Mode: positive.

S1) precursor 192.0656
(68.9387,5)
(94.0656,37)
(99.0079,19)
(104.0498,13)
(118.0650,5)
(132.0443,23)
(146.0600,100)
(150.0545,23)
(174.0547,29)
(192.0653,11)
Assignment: Ion formula C10H10NO3+; adduct and structure open. Eluted at 3.3 min.
Peak assignments: 192.0653 = precursor; 174.0547 = C10H8NO2+ (H2O lost); 150.0545 = C8H8NO2+ (C2H2O lost); 146.0600 = C9H8NO+ (CH2O2 lost); 132.0443 = C8H6NO+ (C2H4O2 lost); 118.0650 = C8H8N+ (C2H2O3 lost); 104.0498 = C7H6N+ (C3H4O3 lost); 99.0079 = C4H3O3+ (C6H7N lost); 94.0656 = C6H8N+ (C4H2O3 lost)

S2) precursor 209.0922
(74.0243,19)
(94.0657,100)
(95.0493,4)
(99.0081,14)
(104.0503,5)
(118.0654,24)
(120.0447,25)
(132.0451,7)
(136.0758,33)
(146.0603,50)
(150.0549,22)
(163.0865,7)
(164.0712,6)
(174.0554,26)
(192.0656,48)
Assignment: Kynurenine, C10H12N2O3, [M+H]+, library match (level 2). SMILES Nc1ccccc1C(=O)CC(N)C(=O)O. Class: Organic oxygen compounds / Organooxygen compounds. Eluted at 3.4 min.
Peak assignments: 192.0656 = C10H10NO3+ (NH3 lost); 174.0554 = C10H8NO2+ (H2O + NH3 lost); 164.0712 = C9H10NO2+ (CH3NO lost); 163.0865 = C9H11N2O+ (CH2O2 lost); 150.0549 = C8H8NO2+ (C2H5NO lost); 146.0603 = C9H8NO+ (CH5NO2 lost); 136.0758 = C8H10NO+ (C2H3NO2 lost); 132.0451 = C8H6NO+ (C2H7NO2 lost); 120.0447 = C7H6NO+ (C3H7NO2 lost); 118.0654 = C8H8N+ (C2H5NO3 lost); 104.0503 = C7H6N+; 99.0081 = C4H3O3+; 94.0657 = C6H8N+; 74.0243 = C2H4NO2+

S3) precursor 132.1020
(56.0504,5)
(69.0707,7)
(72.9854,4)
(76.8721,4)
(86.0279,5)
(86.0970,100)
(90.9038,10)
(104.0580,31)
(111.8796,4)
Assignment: C6H14NO2+; most likely C6H13NO2 as [M+H]+. No structure assigned. Likely class: Carboxylic acids and derivatives. Eluted at 3.5 min.
Peak assignments: 86.0970 = C5H12N+ (CH2O2 lost); 69.0707 = C5H9+ (CH5NO2 lost); 56.0504 = C3H6N+ (C3H8O2 lost)
Possible structures for C6H13NO2 [M+H]+ (probability): Leucine, CC(C)CC(N)C(=O)O (29%); Isoleucine, CCC(C)C(N)C(=O)O (9%); something else (62%)

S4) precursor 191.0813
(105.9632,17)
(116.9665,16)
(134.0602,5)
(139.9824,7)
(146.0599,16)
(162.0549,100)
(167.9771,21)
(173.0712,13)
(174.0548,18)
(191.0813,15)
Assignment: Ion formula C10H11N2O2+; adduct and structure open. Eluted at 3.6 min.
Peak assignments: 191.0813 = precursor; 174.0548 = C10H8NO2+ (NH3 lost); 173.0712 = C10H9N2O+ (H2O lost); 162.0549 = C9H8NO2+ (CH3N lost); 146.0599 = C9H8NO+ (CH3NO lost); 134.0602 = C8H8NO+ (C2H3NO lost)

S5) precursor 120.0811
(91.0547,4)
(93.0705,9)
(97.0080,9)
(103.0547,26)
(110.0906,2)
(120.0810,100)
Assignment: Ion formula C8H10N+; adduct and structure open. Eluted at 3.7 min.
Peak assignments: 120.0810 = precursor; 103.0547 = C8H7+ (NH3 lost); 93.0705 = C7H9+ (HCN lost); 91.0547 = C7H7+ (CH3N lost)

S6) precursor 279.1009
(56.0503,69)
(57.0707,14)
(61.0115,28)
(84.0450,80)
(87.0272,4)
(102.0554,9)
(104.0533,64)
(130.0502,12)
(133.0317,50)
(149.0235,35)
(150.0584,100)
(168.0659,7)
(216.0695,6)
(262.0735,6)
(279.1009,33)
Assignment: gamma-Glutamylmethionine, C10H18N2O5S, [M+H]+, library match (level 2). SMILES CSCCC(NC(=O)CCC(N)C(=O)O)C(=O)O. Compound class: Carboxylic acids and derivatives. Eluted at 3.8 min.
Peak assignments: 279.1009 = precursor; 216.0695 = C9H14NO3S+ (CH5NO2 lost); 168.0659 = C8H10NO3+; 150.0584 = C5H12NO2S+; 133.0317 = C5H9O2S+; 130.0502 = C5H8NO3+; 104.0533 = C4H10NS+; 102.0554 = C4H8NO2+; 87.0272 = C4H7S+; 84.0450 = C4H6NO+; 61.0115 = C2H5S+; 56.0503 = C3H6N+

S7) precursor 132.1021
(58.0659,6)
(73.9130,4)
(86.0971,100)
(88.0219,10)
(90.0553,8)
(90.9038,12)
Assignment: C6H14NO2+; most likely C6H13NO2 as [M+H]+. No structure assigned. Likely class: Carboxylic acids and derivatives. Eluted at 4.0 min.
Peak assignments: 90.0553 = C3H8NO2+ (C3H6 lost); 86.0971 = C5H12N+ (CH2O2 lost); 58.0659 = C3H8N+ (C3H6O2 lost)
Possible structures for C6H13NO2 [M+H]+ (probability): 2-(propylamino)propanoic acid, CCCNC(C)C(=O)O (6%); Leucine, CC(C)CC(N)C(=O)O (6%); something else (88%)

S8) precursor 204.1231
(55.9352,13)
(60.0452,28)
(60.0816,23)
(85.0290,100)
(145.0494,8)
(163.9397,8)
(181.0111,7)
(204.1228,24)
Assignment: Ion formula C9H18NO4+; adduct and structure open. Likely class: Carboxylic acids and derivatives. Eluted at 4.2 min.
Peak assignments: 204.1228 = precursor; 145.0494 = C6H9O4+ (C3H9N lost); 85.0290 = C4H5O2+; 60.0816 = C3H10N+; 60.0452 = C2H6NO+

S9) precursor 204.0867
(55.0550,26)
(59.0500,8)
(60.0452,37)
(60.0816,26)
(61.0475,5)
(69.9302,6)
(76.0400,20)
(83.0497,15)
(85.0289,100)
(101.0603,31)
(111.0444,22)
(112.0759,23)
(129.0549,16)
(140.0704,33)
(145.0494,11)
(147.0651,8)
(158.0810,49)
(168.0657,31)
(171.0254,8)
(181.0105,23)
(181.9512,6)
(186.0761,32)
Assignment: Ion formula C8H14NO5+; adduct and structure open. Likely class: Carboxylic acids and derivatives. Eluted at 4.2 min.
Peak assignments: 186.0761 = C8H12NO4+ (H2O lost); 168.0657 = C8H10NO3+ (2 H2O lost); 158.0810 = C7H12NO3+ (CH2O2 lost); 147.0651 = C6H11O4+ (C2H3NO lost); 145.0494 = C6H9O4+ (C2H5NO lost); 140.0704 = C7H10NO2+ (CH2O2 + H2O lost); 129.0549 = C6H9O3+ (C2H5NO2 lost); 112.0759 = C6H10NO+ (C2H4O4 lost); 111.0444 = C6H7O2+ (C2H7NO3 lost); 101.0603 = C5H9O2+; 85.0289 = C4H5O2+; 83.0497 = C5H7O+; 76.0400 = C2H6NO2+; 60.0816 = C3H10N+; 60.0452 = C2H6NO+; 59.0500 = C3H7O+; 55.0550 = C4H7+

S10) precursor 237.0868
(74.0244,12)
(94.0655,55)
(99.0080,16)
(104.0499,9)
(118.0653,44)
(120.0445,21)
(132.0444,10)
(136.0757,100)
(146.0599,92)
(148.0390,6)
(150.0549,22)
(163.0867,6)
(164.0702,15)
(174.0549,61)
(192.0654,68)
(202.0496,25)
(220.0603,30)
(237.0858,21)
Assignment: Putatively Formylkynurenine (C11H12N2O4, [M+H]+): NC(CC(=O)c1ccccc1NC=O)C(=O)O. Compound class: Organic oxygen compounds / Organooxygen compounds. Eluted at 4.3 min.
Peak assignments: 237.0858 = precursor; 220.0603 = C11H10NO4+ (NH3 lost); 202.0496 = C11H8NO3+ (H2O + NH3 lost); 192.0654 = C10H10NO3+ (CH3NO lost); 174.0549 = C10H8NO2+ (CH5NO2 lost); 164.0702 = C9H10NO2+ (C2H3NO2 lost); 163.0867 = C9H11N2O+ (C2H2O3 lost); 150.0549 = C8H8NO2+ (C3H5NO2 lost); 148.0390 = C8H6NO2+ (C3H7NO2 lost); 146.0599 = C9H8NO+ (C2H5NO3 lost); 136.0757 = C8H10NO+; 132.0444 = C8H6NO+; 120.0445 = C7H6NO+; 118.0653 = C8H8N+; 104.0499 = C7H6N+; 99.0080 = C4H3O3+; 94.0655 = C6H8N+; 74.0244 = C2H4NO2+

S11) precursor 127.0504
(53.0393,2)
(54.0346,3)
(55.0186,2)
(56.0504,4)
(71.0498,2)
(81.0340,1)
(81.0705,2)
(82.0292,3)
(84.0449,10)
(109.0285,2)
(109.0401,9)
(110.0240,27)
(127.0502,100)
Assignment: Neutral formula C5H6N2O2 ([M+H]+); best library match Thymine, SMILES Cc1cnc(O)nc1O. Compound class: Organoheterocyclic compounds > Diazines. Eluted at 4.3 min.
Peak assignments: 127.0502 = precursor; 110.0240 = C5H4NO2+ (NH3 lost); 109.0401 = C5H5N2O+ (H2O lost); 84.0449 = C4H6NO+ (HNCO lost); 82.0292 = C4H4NO+ (CH3NO lost); 56.0504 = C3H6N+ (C2HNO2 lost); 54.0346 = C3H4N+ (C2H3NO2 lost)

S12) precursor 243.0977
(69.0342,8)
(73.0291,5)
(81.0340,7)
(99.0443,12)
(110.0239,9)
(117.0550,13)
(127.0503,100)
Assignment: Putatively Thymidine (C10H14N2O5, [M+H]+): Cc1cn(C2CC(O)C(CO)O2)c(=O)nc1O. Class: Nucleosides, nucleotides, and analogues > Pyrimidine nucleosides. Eluted at 4.3 min.
Peak assignments: 127.0503 = C5H7N2O2+; 117.0550 = C5H9O3+; 110.0239 = C5H4NO2+; 99.0443 = C5H7O2+; 81.0340 = C5H5O+; 73.0291 = C3H5O2+; 69.0342 = C4H5O+

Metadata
Sample origin: Mus musculus domesticus
Instrument: Q Exactive
Material: serum
Project: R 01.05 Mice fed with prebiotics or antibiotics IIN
